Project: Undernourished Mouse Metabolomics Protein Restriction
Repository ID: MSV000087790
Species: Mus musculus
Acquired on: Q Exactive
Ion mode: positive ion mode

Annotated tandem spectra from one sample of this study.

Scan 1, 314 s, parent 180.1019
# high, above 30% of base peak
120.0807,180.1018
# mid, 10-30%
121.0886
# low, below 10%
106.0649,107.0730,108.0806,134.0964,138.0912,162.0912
Ion formula C10H14NO2+; adduct and structure open. Possibly formed in the source. Confidence 1.00.
Fragment ions: m/z 180.1018 precursor | m/z 162.0912 C10H12NO+ (loss of H2O) | m/z 134.0964 C9H12N+ (loss of CH2O2) | m/z 121.0886 C8H11N+• | m/z 120.0807 C8H10N+ (loss of C2H4O2) | m/z 107.0730 C7H9N+• | m/z 106.0649 C7H8N+ (loss of C3H6O2)

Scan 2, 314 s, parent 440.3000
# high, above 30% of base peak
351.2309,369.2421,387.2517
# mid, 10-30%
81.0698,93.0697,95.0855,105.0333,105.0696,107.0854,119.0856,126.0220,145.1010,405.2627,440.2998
Ion formula C24H42NO6+; adduct and structure open. Likely class: Steroids and steroid derivatives. Confidence 0.98.
Fragment ions: m/z 440.2998 precursor | m/z 405.2627 C24H37O5+ (loss of H2O + NH3) | m/z 387.2517 C24H35O4+ (loss of 2 H2O + NH3) | m/z 369.2421 C24H33O3+ (loss of H9NO3) | m/z 351.2309 C24H31O2+ (loss of H11NO4) | m/z 145.1010 C11H13+ | m/z 119.0856 C9H11+ | m/z 107.0854 C8H11+ | m/z 105.0696 C8H9+ | m/z 105.0333 C7H5O+ | m/z 95.0855 C7H11+ | m/z 93.0697 C7H9+ | m/z 81.0698 C6H9+

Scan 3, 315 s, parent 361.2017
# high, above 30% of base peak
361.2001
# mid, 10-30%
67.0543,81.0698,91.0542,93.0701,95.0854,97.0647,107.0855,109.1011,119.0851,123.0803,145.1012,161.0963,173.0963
Ion formula C21H29O5+; adduct and structure open. Confidence 1.00.
Possible structures for C21H28O5 [M+H]+ (probability): Cortisone, CC12CCC(=O)C=C1CCC1C2C(=O)CC2(C)C1CCC2(O)C(=O)CO, p=0.20 | something else, p=0.80
Fragment ions: m/z 361.2001 precursor | m/z 173.0963 C12H13O+ (loss of C9H16O4) | m/z 161.0963 C11H13O+ | m/z 145.1012 C11H13+ | m/z 123.0803 C8H11O+ | m/z 119.0851 C9H11+ | m/z 109.1011 C8H13+ | m/z 107.0855 C8H11+ | m/z 97.0647 C6H9O+ | m/z 95.0854 C7H11+ | m/z 93.0701 C7H9+ | m/z 91.0542 C7H7+ | m/z 81.0698 C6H9+ | m/z 67.0543 C5H7+

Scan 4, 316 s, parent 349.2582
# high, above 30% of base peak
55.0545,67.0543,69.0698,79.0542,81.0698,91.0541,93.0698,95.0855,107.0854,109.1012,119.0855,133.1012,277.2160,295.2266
Ion C18H37O6+, likely [M+H]+ of C18H36O6; structure open. Likely class: Fatty Acyls. Confidence 0.98.
Possible structures for C18H36O6 [M+H]+ (probability): 9,10,12,13-Tetrahydroxyoctadecanoic acid, CCCCCC(O)C(O)CC(O)C(O)CCCCCCCC(=O)O, p=0.19 | O=C(O)CCCCCCCC(O)CCC(O)C(O)CCCCCO (in silico), p=0.05 | something else, p=0.76
Fragment ions: m/z 295.2266 C18H31O3+ (loss of 3 H2O) | m/z 277.2160 C18H29O2+ (loss of H8O4) | m/z 133.1012 C10H13+ | m/z 119.0855 C9H11+ | m/z 109.1012 C8H13+ | m/z 107.0854 C8H11+ | m/z 95.0855 C7H11+ | m/z 93.0698 C7H9+ | m/z 91.0541 C7H7+ | m/z 81.0698 C6H9+ | m/z 79.0542 C6H7+ | m/z 69.0698 C5H9+ | m/z 67.0543 C5H7+ | m/z 55.0545 C4H7+

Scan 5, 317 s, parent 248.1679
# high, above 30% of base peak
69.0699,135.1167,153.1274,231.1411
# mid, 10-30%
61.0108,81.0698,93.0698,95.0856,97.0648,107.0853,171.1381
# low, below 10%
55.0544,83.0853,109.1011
Ion formula C12H26NO2S+; adduct and structure open. Confidence 0.98.
Fragment ions: m/z 231.1411 C12H23O2S+ (loss of NH3) | m/z 171.1381 C10H19O2+ (loss of C2H7NS) | m/z 153.1274 C10H17O+ (loss of C2H9NOS) | m/z 135.1167 C10H15+ (loss of C2H11NO2S) | m/z 109.1011 C8H13+ (loss of C4H13NO2S) | m/z 107.0853 C8H11+ (loss of C4H15NO2S) | m/z 97.0648 C6H9O+ (loss of C6H17NOS) | m/z 95.0856 C7H11+ (loss of C5H15NO2S) | m/z 93.0698 C7H9+ (loss of C5H17NO2S) | m/z 83.0853 C6H11+ (loss of C6H15NO2S) | m/z 81.0698 C6H9+ (loss of C6H17NO2S) | m/z 69.0699 C5H9+ (loss of C7H17NO2S) | m/z 61.0108 C2H5S+ (loss of C10H21NO2) | m/z 55.0544 C4H7+ (loss of C8H19NO2S)

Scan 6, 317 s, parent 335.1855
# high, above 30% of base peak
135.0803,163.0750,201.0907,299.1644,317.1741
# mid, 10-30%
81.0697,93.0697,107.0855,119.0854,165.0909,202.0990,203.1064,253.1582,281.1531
Ion formula C19H27O5+; adduct and structure open. Confidence 1.00.
Fragment ions: m/z 317.1741 C19H25O4+ (loss of H2O) | m/z 299.1644 C19H23O3+ (loss of 2 H2O) | m/z 281.1531 C19H21O2+ (loss of 3 H2O) | m/z 253.1582 C18H21O+ (loss of CH6O4) | m/z 203.1064 C13H15O2+ (loss of C6H12O3) | m/z 202.0990 C13H14O2+• | m/z 201.0907 C13H13O2+ (loss of C6H14O3) | m/z 165.0909 C10H13O2+ (loss of C9H14O3) | m/z 163.0750 C10H11O2+ (loss of C9H16O3) | m/z 135.0803 C9H11O+ | m/z 119.0854 C9H11+ | m/z 107.0855 C8H11+ | m/z 93.0697 C7H9+ | m/z 81.0697 C6H9+

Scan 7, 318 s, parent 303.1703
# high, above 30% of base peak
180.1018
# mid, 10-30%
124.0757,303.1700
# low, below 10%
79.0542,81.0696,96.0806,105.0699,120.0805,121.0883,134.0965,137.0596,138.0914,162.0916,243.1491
Ion formula C17H23N2O3+; adduct and structure open. Possibly formed in the source. Confidence 0.99.
Fragment ions: m/z 303.1700 precursor | m/z 243.1491 C15H19N2O+ (loss of C2H4O2) | m/z 180.1018 C10H14NO2+ (loss of C7H9NO) | m/z 138.0914 C8H12NO+ (loss of C9H11NO2) | m/z 137.0596 C8H9O2+ (loss of C9H14N2O) | m/z 124.0757 C7H10NO+ (loss of C10H13NO2) | m/z 120.0805 C8H10N+ (loss of C9H13NO3) | m/z 96.0806 C6H10N+

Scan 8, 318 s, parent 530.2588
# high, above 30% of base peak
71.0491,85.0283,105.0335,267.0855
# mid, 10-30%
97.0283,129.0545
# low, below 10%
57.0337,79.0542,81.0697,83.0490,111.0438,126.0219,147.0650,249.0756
Ion C25H40NO11+, likely [M+NH4]+ of C25H36O11; structure open. Confidence 0.97.
Fragment ions: m/z 267.0855 C13H15O6+ | m/z 249.0756 C13H13O5+ | m/z 147.0650 C6H11O4+ | m/z 129.0545 C6H9O3+ | m/z 111.0438 C6H7O2+ | m/z 105.0335 C7H5O+ | m/z 97.0283 C5H5O2+ | m/z 85.0283 C4H5O2+ | m/z 83.0490 C5H7O+ | m/z 81.0697 C6H9+ | m/z 79.0542 C6H7+ | m/z 71.0491 C4H7O+ | m/z 57.0337 C3H5O+

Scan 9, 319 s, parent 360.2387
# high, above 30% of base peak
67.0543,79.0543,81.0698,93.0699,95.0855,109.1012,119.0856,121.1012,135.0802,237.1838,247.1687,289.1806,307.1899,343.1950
Ion C18H34NO6+, likely [M+NH4]+ of C18H30O6; structure open. Confidence 0.88.
Fragment ions: m/z 307.1899 C18H27O4+ (loss of 2 H2O + NH3) | m/z 289.1806 C18H25O3+ (loss of H9NO3) | m/z 247.1687 C16H23O2+ (loss of C2H11NO4) | m/z 237.1838 C15H25O2+ (loss of C3H9NO4) | m/z 135.0802 C9H11O+ | m/z 121.1012 C9H13+ | m/z 119.0856 C9H11+ | m/z 109.1012 C8H13+ | m/z 95.0855 C7H11+ | m/z 93.0699 C7H9+ | m/z 81.0698 C6H9+ | m/z 79.0543 C6H7+ | m/z 67.0543 C5H7+

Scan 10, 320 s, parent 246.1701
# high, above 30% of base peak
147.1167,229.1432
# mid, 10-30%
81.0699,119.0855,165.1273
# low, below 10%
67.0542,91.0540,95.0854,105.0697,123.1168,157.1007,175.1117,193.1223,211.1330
Ion formula C12H24NO4+; adduct and structure open. Likely class: Fatty Acyls. Confidence 1.00.
Fragment ions: m/z 229.1432 C12H21O4+ (loss of NH3) | m/z 211.1330 C12H19O3+ (loss of H2O + NH3) | m/z 193.1223 C12H17O2+ (loss of 2 H2O + NH3) | m/z 175.1117 C12H15O+ (loss of H9NO3) | m/z 165.1273 C11H17O+ (loss of CH7NO3) | m/z 157.1007 C12H13+ (loss of H11NO4) | m/z 147.1167 C11H15+ (loss of CH9NO4) | m/z 123.1168 C9H15+ (loss of C3H9NO4) | m/z 119.0855 C9H11+ (loss of C3H13NO4) | m/z 105.0697 C8H9+ (loss of C4H15NO4) | m/z 95.0854 C7H11+ (loss of C5H13NO4) | m/z 91.0540 C7H7+ (loss of C5H17NO4) | m/z 81.0699 C6H9+ (loss of C6H15NO4) | m/z 67.0542 C5H7+ (loss of C7H17NO4)

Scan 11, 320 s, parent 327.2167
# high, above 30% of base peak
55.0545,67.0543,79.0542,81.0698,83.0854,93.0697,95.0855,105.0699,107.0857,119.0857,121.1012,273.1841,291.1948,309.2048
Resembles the [M+H-H2O]+ spectrum of FA 18:2;O3 (m/z 311.2217); the precursor differs by +O. Ion formula C18H31O5+. Most simply an extra oxygen (hydroxylated or oxidized form), position undetermined. The link is tentative.
Fragment ions: m/z 309.2048 C18H29O4+ (loss of H2O) | m/z 291.1948 C18H27O3+ (loss of 2 H2O) | m/z 273.1841 C18H25O2+ (loss of 3 H2O) | m/z 121.1012 C9H13+ | m/z 119.0857 C9H11+ | m/z 107.0857 C8H11+ | m/z 105.0699 C8H9+ | m/z 95.0855 C7H11+ | m/z 93.0697 C7H9+ | m/z 83.0854 C6H11+ | m/z 81.0698 C6H9+ | m/z 79.0542 C6H7+ | m/z 67.0543 C5H7+ | m/z 55.0545 C4H7+

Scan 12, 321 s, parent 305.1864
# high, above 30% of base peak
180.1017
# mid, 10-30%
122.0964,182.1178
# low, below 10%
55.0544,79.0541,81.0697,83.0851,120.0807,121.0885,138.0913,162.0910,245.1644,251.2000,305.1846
Tentative composition C17H25N2O3+. Possibly formed in the source. Confidence 0.87.
Fragment ions: m/z 305.1846 precursor | m/z 245.1644 C15H21N2O+ (loss of C2H4O2) | m/z 182.1178 C10H16NO2+ (loss of C7H9NO) | m/z 180.1017 C10H14NO2+ (loss of C7H11NO) | m/z 122.0964 C8H12N+ (loss of C9H13NO3) | m/z 120.0807 C8H10N+ (loss of C9H15NO3) | m/z 81.0697 C6H9+

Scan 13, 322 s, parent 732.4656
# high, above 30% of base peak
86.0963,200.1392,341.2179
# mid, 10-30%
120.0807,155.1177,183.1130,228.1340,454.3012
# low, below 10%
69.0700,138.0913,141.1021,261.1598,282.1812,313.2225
Ion C37H62N7O8+, likely [M+H]+ of C37H61N7O8; structure open. Confidence 0.99.
Fragment ions: m/z 454.3012 C22H40N5O5+ | m/z 313.2225 C15H29N4O3+ | m/z 282.1812 C14H24N3O3+ | m/z 228.1340 C10H18N3O3+ | m/z 200.1392 C9H18N3O2+ | m/z 183.1130 C9H15N2O2+ | m/z 155.1177 C8H15N2O+ | m/z 141.1021 C7H13N2O+ | m/z 138.0913 C8H12NO+ | m/z 120.0807 C8H10N+ | m/z 86.0963 C5H12N+

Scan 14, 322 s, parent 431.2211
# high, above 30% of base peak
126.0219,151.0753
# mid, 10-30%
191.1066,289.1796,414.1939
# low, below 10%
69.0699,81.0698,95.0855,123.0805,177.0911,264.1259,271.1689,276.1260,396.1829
Ion C20H35N2O6S+, likely [M+NH4]+ of C20H31NO6S; structure open. Confidence 0.97.
Possible structures for C20H31NO6S [M+NH4]+ (probability): Cc1c(O)cc2c(c1C)OC(C)(CCCC(C)C(=O)NCCS(=O)(=O)O)CC2 (in silico), p=0.13 | something else, p=0.87
Fragment ions: m/z 414.1939 C20H32NO6S+ (loss of NH3) | m/z 396.1829 C20H30NO5S+ (loss of H2O + NH3) | m/z 289.1796 C18H25O3+ (loss of C2H10N2O3S) | m/z 276.1260 C12H22NO4S+ (loss of C8H13NO2) | m/z 271.1689 C18H23O2+ (loss of C2H12N2O4S) | m/z 191.1066 C12H15O2+ | m/z 151.0753 C9H11O2+ | m/z 126.0219 C2H8NO3S+ | m/z 123.0805 C8H11O+ | m/z 95.0855 C7H11+ | m/z 81.0698 C6H9+ | m/z 69.0699 C5H9+

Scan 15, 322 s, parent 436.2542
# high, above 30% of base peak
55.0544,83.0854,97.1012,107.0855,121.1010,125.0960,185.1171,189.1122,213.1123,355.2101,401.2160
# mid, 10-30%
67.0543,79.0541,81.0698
Ion C20H38NO9+, likely [M+NH4]+ of C20H34O9; structure open. Confidence 0.94.
Fragment ions: m/z 401.2160 C20H33O8+ (loss of H2O + NH3) | m/z 355.2101 C19H31O6+ (loss of CH7NO3) | m/z 213.1123 C11H17O4+ | m/z 189.1122 C9H17O4+ | m/z 185.1171 C10H17O3+ | m/z 125.0960 C8H13O+ | m/z 121.1010 C9H13+ | m/z 107.0855 C8H11+ | m/z 97.1012 C7H13+ | m/z 83.0854 C6H11+ | m/z 81.0698 C6H9+ | m/z 79.0541 C6H7+ | m/z 67.0543 C5H7+ | m/z 55.0544 C4H7+

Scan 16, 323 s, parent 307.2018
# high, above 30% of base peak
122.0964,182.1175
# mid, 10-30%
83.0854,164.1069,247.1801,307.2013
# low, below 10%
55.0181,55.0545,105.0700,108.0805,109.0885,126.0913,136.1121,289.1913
Tentative composition C17H27N2O3+. Confidence 0.51.
Fragment ions: m/z 307.2013 precursor | m/z 247.1801 C15H23N2O+ (loss of C2H4O2) | m/z 182.1175 C10H16NO2+ (loss of C7H11NO) | m/z 164.1069 C10H14NO+ (loss of C7H13NO2) | m/z 126.0913 C7H12NO+ (loss of C10H15NO2) | m/z 122.0964 C8H12N+ (loss of C9H15NO3) | m/z 83.0854 C6H11+ | m/z 55.0545 C4H7+

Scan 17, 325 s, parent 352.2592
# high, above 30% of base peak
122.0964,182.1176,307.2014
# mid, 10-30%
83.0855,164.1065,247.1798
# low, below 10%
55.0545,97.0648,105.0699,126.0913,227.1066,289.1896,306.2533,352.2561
Tentative composition C19H34N3O3+. Confidence 0.82.
Fragment ions: m/z 352.2561 precursor | m/z 307.2014 C17H27N2O3+ (loss of C2H7N) | m/z 247.1798 C15H23N2O+ (loss of C4H11NO2) | m/z 182.1176 C10H16NO2+ (loss of C9H18N2O) | m/z 164.1065 C10H14NO+ (loss of C9H20N2O2) | m/z 126.0913 C7H12NO+ | m/z 122.0964 C8H12N+ | m/z 105.0699 C8H9+ | m/z 83.0855 C6H11+ | m/z 55.0545 C4H7+

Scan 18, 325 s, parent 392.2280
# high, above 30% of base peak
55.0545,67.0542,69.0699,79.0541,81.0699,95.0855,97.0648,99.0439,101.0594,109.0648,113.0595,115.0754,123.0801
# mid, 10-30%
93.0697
Ion C18H34NO8+, likely [M+NH4]+ of C18H30O8; structure open. Confidence 0.94.
Possible structures for C18H30O8 [M+NH4]+ (probability): CC(OCC1CO1)C(OCC1CO1)C(OCC1CO1)C(C)OCC1CO1, p=0.07 | C(OCC(COCC1CO1)C(COCC1CO1)COCC1CO1)C1CO1, p=0.04 | something else, p=0.89
Fragment ions: m/z 123.0801 C8H11O+ | m/z 115.0754 C6H11O2+ | m/z 113.0595 C6H9O2+ | m/z 109.0648 C7H9O+ | m/z 101.0594 C5H9O2+ | m/z 99.0439 C5H7O2+ | m/z 97.0648 C6H9O+ | m/z 95.0855 C7H11+ | m/z 93.0697 C7H9+ | m/z 81.0699 C6H9+ | m/z 79.0541 C6H7+ | m/z 69.0699 C5H9+ | m/z 67.0542 C5H7+ | m/z 55.0545 C4H7+

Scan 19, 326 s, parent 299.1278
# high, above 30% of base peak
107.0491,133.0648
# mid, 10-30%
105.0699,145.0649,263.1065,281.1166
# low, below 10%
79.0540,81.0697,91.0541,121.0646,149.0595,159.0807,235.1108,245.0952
Putatively Enterolactone (C18H18O4, [M+H]+): O=C1OCC(Cc2cccc(O)c2)C1Cc1cccc(O)c1 Stereochemistry is not determined.
Fragment ions: m/z 281.1166 C18H17O3+ (loss of H2O) | m/z 263.1065 C18H15O2+ (loss of 2 H2O) | m/z 245.0952 C18H13O+ (loss of 3 H2O) | m/z 235.1108 C17H15O+ (loss of CH2O2 + H2O) | m/z 159.0807 C11H11O+ (loss of C7H8O3) | m/z 149.0595 C9H9O2+ (loss of C9H10O2) | m/z 145.0649 C10H9O+ (loss of C8H10O3) | m/z 133.0648 C9H9O+ (loss of C9H10O3) | m/z 121.0646 C8H9O+ (loss of C10H10O3) | m/z 107.0491 C7H7O+ (*Cc1cccc(O)c1) | m/z 105.0699 C8H9+ (loss of C10H10O4) | m/z 79.0540 C6H7+

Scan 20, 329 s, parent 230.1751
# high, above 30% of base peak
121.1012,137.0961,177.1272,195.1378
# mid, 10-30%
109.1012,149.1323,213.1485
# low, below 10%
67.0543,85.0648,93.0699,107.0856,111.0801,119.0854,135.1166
Ion C12H24NO3+, likely [M+NH4]+ of C12H20O3; structure open. Likely class: Lactones. Confidence 0.97.
Fragment ions: m/z 213.1485 C12H21O3+ (loss of NH3) | m/z 195.1378 C12H19O2+ (loss of H2O + NH3) | m/z 177.1272 C12H17O+ (loss of 2 H2O + NH3) | m/z 149.1323 C11H17+ (loss of CH7NO3) | m/z 137.0961 C9H13O+ (loss of C3H11NO2) | m/z 135.1166 C10H15+ (loss of C2H9NO3) | m/z 121.1012 C9H13+ (loss of C3H11NO3) | m/z 119.0854 C9H11+ (loss of C3H13NO3) | m/z 111.0801 C7H11O+ (loss of C5H13NO2) | m/z 109.1012 C8H13+ (loss of C4H11NO3) | m/z 107.0856 C8H11+ (loss of C4H13NO3) | m/z 93.0699 C7H9+ (loss of C5H15NO3) | m/z 85.0648 C5H9O+ (loss of C7H15NO2) | m/z 67.0543 C5H7+ (loss of C7H17NO3)
